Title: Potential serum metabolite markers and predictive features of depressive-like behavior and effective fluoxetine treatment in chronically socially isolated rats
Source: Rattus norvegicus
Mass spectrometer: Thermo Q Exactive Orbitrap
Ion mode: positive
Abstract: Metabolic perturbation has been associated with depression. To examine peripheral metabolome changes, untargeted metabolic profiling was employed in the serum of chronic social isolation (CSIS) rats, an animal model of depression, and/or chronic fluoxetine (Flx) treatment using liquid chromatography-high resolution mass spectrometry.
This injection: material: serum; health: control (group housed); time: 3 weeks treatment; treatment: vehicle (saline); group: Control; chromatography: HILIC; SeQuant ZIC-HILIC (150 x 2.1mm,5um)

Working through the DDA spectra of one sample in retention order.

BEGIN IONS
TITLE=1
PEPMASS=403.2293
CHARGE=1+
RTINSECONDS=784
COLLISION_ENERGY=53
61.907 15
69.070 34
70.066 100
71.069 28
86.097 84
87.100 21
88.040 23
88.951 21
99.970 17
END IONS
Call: C16H31N6O6+; most likely C16H30N6O6 as [M+H]+. No structure assigned. Class: Polypeptides. Confidence 0.93.
Chance of each structure for C16H30N6O6 [M+H]+: Asp-Ile-Arg, CCC(C)C(NC(=O)C(N)CC(=O)O)C(=O)NC(CCCN=C(N)N)C(=O)O 0.53; not listed 0.47

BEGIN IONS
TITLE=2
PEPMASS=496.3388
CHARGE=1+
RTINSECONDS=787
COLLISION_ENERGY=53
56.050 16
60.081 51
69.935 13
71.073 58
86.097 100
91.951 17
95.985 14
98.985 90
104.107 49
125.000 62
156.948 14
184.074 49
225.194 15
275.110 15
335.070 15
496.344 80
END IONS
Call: Assigned ions: 98.985 H4O4P+, 86.097 C5H12N+. LPC 16:0, C24H50NO7P, [M+H]+; lysophosphatidylcholine by its class-specific fragments.

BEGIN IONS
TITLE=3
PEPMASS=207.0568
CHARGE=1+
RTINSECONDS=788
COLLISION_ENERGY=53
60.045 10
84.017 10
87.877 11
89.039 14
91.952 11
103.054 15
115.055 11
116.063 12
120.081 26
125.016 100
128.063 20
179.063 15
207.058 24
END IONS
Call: Formula only (level 4): ion C12H12ClO+; adduct uncertain.
